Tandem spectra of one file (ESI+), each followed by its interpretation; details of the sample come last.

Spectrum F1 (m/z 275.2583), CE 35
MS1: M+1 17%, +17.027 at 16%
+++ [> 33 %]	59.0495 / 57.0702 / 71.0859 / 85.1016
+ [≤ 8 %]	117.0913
Likely formula C16H34O3 ([M+H]+, ion C16H35O3+). (p = 0.99). Retention time: 6.4 min.
Annotated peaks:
  57.0702: C4H9+
  59.0495: C3H7O+
  71.0859: C5H11+
  85.1016: C6H13+ (loss of C10H22O3)
  117.0913: C6H13O2+ (loss of C10H22O)
Structure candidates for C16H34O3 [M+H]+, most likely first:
  1-(1-decoxypropan-2-yloxy)propan-2-ol, CCCCCCCCCCOCC(C)OCC(C)O: 0.11
  CC(C)CCCC(C)CCOCC(C)OCC(C)O (in silico): 0.08
  not listed: 0.81

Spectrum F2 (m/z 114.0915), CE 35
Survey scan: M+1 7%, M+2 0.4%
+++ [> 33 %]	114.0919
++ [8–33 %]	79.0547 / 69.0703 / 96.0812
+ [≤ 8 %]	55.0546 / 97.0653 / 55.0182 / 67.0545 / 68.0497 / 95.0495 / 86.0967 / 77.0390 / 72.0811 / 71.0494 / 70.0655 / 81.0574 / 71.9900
Composition C6H12NO+; not identified further. (p = 1.00). Retention time: 6.4 min.
Annotated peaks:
  55.0182: C3H3O+ (loss of C3H9N)
  55.0546: C4H7+ (loss of C2H5NO)
  67.0545: C5H7+ (loss of CH5NO)
  68.0497: C4H6N+ (loss of C2H6O)
  69.0703: C5H9+ (loss of CH3NO)
  70.0655: C4H8N+ (loss of C2H4O)
  71.0494: C4H7O+ (loss of C2H5N)
  72.0811: C4H10N+ (loss of C2H2O)
  79.0547: C6H7+ (loss of H2O + NH3)
  86.0967: C5H12N+ (loss of CO)
  96.0812: C6H10N+ (loss of H2O)
  97.0653: C6H9O+ (loss of NH3)
  114.0919: precursor

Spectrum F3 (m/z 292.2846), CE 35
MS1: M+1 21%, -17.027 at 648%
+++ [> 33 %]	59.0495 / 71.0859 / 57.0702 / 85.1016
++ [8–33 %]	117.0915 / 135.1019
Likely formula C16H34O3 ([M+NH4]+, ion C16H38NO3+). (p = 0.95). Retention time: 6.5 min.
Annotated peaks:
  57.0702: C4H9+
  59.0495: C3H7O+
  71.0859: C5H11+
  85.1016: C6H13+
  117.0915: C6H13O2+ (loss of C10H25NO)
  135.1019: C6H15O3+ (loss of C10H23N)

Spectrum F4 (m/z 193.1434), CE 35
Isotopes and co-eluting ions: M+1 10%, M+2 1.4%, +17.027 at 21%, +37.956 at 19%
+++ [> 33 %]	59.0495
Composition C9H21O4+; not identified further. (p = 0.98). Retention time: 6.5 min.
Annotated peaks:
  59.0495: C3H7O+ (loss of C6H14O3)
Structure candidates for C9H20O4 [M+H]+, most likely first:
  3-[3-(3-hydroxypropoxy)propoxy]propan-1-ol, OCCCOCCCOCCCO: 0.13
  CC(CO)OCCCOCCCO (in silico): 0.07
  CCOCCC(OCC)OCCO (in silico): 0.04
  not listed: 0.76

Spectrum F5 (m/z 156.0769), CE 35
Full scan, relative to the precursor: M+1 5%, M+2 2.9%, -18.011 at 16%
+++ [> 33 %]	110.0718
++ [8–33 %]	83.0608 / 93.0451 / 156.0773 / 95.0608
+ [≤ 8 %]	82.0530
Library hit: histidine; C6H9N3O2; [M+H]+; NC(Cc1cnc[nH]1)C(=O)O. Retention time: 6.5 min.
Annotated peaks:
  83.0608: C4H7N2+ (loss of C2H3NO2)
  93.0451: C5H5N2+ (loss of CH5NO2)
  95.0608: C5H7N2+ (loss of CH3NO2)
  110.0718: C5H8N3+ histidine immonium
  156.0773: precursor

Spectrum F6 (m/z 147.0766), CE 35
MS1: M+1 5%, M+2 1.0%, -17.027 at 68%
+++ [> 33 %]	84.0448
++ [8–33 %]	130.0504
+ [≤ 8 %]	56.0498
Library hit: Glutamine; C5H10N2O3; [M+H]+; N=C(O)CCC(N)C(=O)O. Retention time: 6.4 min.
Annotated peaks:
  56.0498: C3H6N+ (loss of C2H5NO3)
  84.0448: C4H6NO+ (loss of CH5NO2)
  130.0504: C5H8NO3+ (loss of NH3)

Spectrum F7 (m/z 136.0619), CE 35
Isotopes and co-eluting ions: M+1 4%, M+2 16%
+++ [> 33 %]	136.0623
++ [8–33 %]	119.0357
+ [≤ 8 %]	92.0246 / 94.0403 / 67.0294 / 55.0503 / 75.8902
Composition C5H6N5+; not identified further. May be an in-source fragment. (p = 1.00). Retention time: 6.5 min.
Annotated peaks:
  67.0294: C3H3N2+ (loss of C2H3N3)
  92.0246: C4H2N3+ (loss of CH4N2)
  94.0403: C4H4N3+ (loss of CH2N2)
  119.0357: C5H3N4+ (loss of NH3)
  136.0623: precursor

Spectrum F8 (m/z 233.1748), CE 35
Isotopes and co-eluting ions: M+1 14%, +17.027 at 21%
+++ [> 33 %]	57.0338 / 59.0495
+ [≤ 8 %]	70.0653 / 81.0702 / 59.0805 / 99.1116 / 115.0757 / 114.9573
Composition C12H25O4+; not identified further. (p = 0.99). Retention time: 6.4 min.
Annotated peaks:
  57.0338: C3H5O+ (loss of C9H20O3)
  59.0495: C3H7O+ (loss of C9H18O3)
  81.0702: C6H9+ (loss of C6H16O4)
  115.0757: C6H11O2+ (loss of C6H14O2)
Structure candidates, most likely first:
  C=CCOCC(C)OCC(C)OCC(C)O as [M+H]+: 0.15
  Tetrapropylene glycol, CC(O)COC(C)COC(C)COC(C)CO as [M+H-H2O]+: 0.05
  not listed: 0.80

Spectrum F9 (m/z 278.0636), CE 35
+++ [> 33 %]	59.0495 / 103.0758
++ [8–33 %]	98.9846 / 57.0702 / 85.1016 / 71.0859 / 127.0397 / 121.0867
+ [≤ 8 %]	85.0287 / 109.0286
Likely formula C6H13O9P ([M+NH4]+, ion C6H17NO9P+). (p = 0.96). Retention time: 6.5 min.
Annotated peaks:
  57.0702: C4H9+
  59.0495: C3H7O+
  71.0859: C5H11+
  85.0287: C4H5O2+ (loss of C2H12NO7P)
  85.1016: C6H13+ (loss of H4NO9P)
  98.9846: H4O4P+ (loss of C6H13NO5)
  103.0758: C5H11O2+ (loss of CH6NO7P)
  109.0286: C6H5O2+ (loss of H12NO7P)
  121.0867: C5H13O3+ (loss of CH4NO6P)
  127.0397: C6H7O3+ (loss of H10NO6P)
Structure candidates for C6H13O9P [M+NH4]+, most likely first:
  Glucose 6-phosphate, O=P(O)(O)OCC1OC(O)C(O)C(O)C1O: 0.45
  not listed: 0.55

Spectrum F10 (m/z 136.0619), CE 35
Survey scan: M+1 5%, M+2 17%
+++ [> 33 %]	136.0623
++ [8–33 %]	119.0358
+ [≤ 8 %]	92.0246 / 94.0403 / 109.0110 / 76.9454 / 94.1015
Composition C5H6N5+; not identified further. May be an in-source fragment. (p = 1.00). Retention time: 6.4 min.
Annotated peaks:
  92.0246: C4H2N3+ (loss of CH4N2)
  94.0403: C4H4N3+ (loss of CH2N2)
  119.0358: C5H3N4+ (loss of NH3)
  136.0623: precursor

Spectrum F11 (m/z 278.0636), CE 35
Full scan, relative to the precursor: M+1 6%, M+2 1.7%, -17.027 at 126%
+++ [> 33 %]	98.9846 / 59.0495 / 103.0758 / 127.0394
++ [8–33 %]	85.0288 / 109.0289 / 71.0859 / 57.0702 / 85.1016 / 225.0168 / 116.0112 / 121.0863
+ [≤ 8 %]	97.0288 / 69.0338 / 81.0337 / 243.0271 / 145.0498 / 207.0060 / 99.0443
Likely formula C6H13O9P ([M+NH4]+, ion C6H17NO9P+). Class: Organooxygen compounds. (p = 0.99). Retention time: 6.4 min.
Annotated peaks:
  57.0702: C4H9+
  59.0495: C3H7O+
  69.0338: C4H5O+
  71.0859: C5H11+
  81.0337: C5H5O+ (loss of CH12NO8P)
  85.0288: C4H5O2+ (loss of C2H12NO7P)
  85.1016: C6H13+ (loss of H4NO9P)
  97.0288: C5H5O2+ (loss of CH12NO7P)
  98.9846: H4O4P+ (loss of C6H13NO5)
  99.0443: C5H7O2+ (loss of CH10NO7P)
  103.0758: C5H11O2+ (loss of CH6NO7P)
  109.0289: C6H5O2+ (loss of H12NO7P)
  121.0863: C5H13O3+ (loss of CH4NO6P)
  127.0394: C6H7O3+ (loss of H10NO6P)
  145.0498: C6H9O4+ (loss of H8NO5P)
  207.0060: C6H8O6P+ (loss of H9NO3)
  225.0168: C6H10O7P+ (loss of 2 H2O + NH3)
  243.0271: C6H12O8P+ (loss of H2O + NH3)
Structure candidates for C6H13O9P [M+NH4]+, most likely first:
  Glucose 6-phosphate, O=P(O)(O)OCC1OC(O)C(O)C(O)C1O: 0.46
  not listed: 0.54

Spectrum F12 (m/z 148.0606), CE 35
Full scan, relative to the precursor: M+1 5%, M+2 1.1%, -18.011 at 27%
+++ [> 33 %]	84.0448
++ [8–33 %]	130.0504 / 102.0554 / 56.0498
Best structure, with high confidence: glutamic acid, NC(CCC(=O)O)C(=O)O (C5H9NO4, [M+H]+). Class: Carboxylic acids and derivatives. (p = 0.93). Retention time: 6.4 min.
Annotated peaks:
  56.0498: C3H6N+ (loss of C2H4O4)
  84.0448: C4H6NO+ (loss of CH2O2 + H2O)
  102.0554: C4H8NO2+ (loss of CH2O2)
  130.0504: C5H8NO3+ (loss of H2O)
Structure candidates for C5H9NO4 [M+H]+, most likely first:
  glutamic acid, NC(CCC(=O)O)C(=O)O: 0.93
  not listed: 0.07

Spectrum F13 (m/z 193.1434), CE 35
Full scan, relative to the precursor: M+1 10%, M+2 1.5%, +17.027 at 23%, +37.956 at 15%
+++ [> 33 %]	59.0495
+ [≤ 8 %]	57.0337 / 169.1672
Composition C9H21O4+; not identified further. (p = 0.98). Retention time: 6.4 min.
Annotated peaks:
  57.0337: C3H5O+ (loss of C6H16O3)
  59.0495: C3H7O+ (loss of C6H14O3)
Structure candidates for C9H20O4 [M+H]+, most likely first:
  2-[2-(2-hydroxypropoxy)propoxy]propan-1-ol, CC(O)COC(C)COC(C)CO: 0.30
  CC(CO)OCCCOCCCO (in silico): 0.03
  not listed: 0.67

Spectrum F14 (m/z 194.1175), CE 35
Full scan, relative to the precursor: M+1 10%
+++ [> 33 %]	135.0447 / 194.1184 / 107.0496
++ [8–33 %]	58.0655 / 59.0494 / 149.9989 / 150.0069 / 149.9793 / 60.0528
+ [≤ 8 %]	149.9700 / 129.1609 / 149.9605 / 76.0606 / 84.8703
Composition C11H16NO2+; not identified further. (p = 1.00). Retention time: 6.5 min.
Annotated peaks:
  58.0655: C3H8N+ (loss of C8H8O2)
  59.0494: C3H7O+ (loss of C8H9NO)
  107.0496: C7H7O+ (loss of C4H9NO)
  135.0447: C8H7O2+ (loss of C3H9N)
  194.1184: precursor
Structure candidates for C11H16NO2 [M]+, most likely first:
  (4-carboxyphenyl)methyl-trimethylazanium, C[N+](C)(C)Cc1ccc(C(=O)O)cc1: 0.33
  not listed: 0.67

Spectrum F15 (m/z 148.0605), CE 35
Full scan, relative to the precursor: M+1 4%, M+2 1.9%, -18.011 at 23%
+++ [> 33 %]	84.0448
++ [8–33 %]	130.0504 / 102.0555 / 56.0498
Best structure, with high confidence: glutamic acid, NC(CCC(=O)O)C(=O)O (C5H9NO4, [M+H]+). (p = 0.93). Retention time: 6.5 min.
Annotated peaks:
  56.0498: C3H6N+ (loss of C2H4O4)
  84.0448: C4H6NO+ (loss of CH2O2 + H2O)
  102.0555: C4H8NO2+ (loss of CH2O2)
  130.0504: C5H8NO3+ (loss of H2O)
Structure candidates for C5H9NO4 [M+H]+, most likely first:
  glutamic acid, NC(CCC(=O)O)C(=O)O: 0.93
  not listed: 0.07

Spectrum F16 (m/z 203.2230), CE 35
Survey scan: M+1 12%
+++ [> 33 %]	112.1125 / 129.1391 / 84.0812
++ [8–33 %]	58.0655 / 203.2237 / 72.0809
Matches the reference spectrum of Spermine. Formula C10H26N4, ion [M+H]+, structure NCCCNCCCCNCCCN. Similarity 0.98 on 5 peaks. Retention time: 6.5 min.
Annotated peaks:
  58.0655: C3H8N+ (loss of C7H19N3)
  72.0809: C4H10N+ (loss of C6H17N3)
  84.0812: C5H10N+ (loss of C5H17N3)
  129.1391: C7H17N2+ (loss of C3H10N2)
  203.2237: precursor

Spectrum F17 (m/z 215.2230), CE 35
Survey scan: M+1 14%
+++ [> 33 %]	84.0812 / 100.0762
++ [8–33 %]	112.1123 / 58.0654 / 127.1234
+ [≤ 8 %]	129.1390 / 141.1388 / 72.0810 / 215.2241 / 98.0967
Likely formula C11H26N4 ([M+H]+, ion C11H27N4+). (p = 0.91). Retention time: 6.5 min.
Annotated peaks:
  58.0654: C3H8N+ (loss of C8H19N3)
  72.0810: C4H10N+ (loss of C7H17N3)
  84.0812: C5H10N+ (loss of C6H17N3)
  98.0967: C6H12N+ (loss of C5H15N3)
  112.1123: C7H14N+ (loss of C4H13N3)
  127.1234: C7H15N2+ (loss of C4H12N2)
  129.1390: C7H17N2+ (loss of C4H10N2)
  141.1388: C8H17N2+ (loss of C3H10N2)
  215.2241: precursor

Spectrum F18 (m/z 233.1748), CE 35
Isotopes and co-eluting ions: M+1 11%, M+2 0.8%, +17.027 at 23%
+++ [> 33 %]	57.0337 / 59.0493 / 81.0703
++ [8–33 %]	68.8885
Composition C12H25O4+; not identified further. (p = 0.98). Retention time: 6.5 min.
Annotated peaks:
  57.0337: C3H5O+ (loss of C9H20O3)
  59.0493: C3H7O+ (loss of C9H18O3)
  81.0703: C6H9+ (loss of C6H16O4)
Structure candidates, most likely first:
  C=CCOCC(C)OCC(C)OCC(C)O as [M+H]+: 0.05
  Tetrapropylene glycol, CC(O)COC(C)COC(C)COC(C)CO as [M+H-H2O]+: 0.05
  not listed: 0.90

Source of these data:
Organism: Vibrio cholerae
Mass spectrometer: Thermo Fusion Orbitrap
Sample metadata: genotype: wild type; strain: N16961 background; method: hilic pos; material: bacterial cells; sample source: Bacterial origin
Study: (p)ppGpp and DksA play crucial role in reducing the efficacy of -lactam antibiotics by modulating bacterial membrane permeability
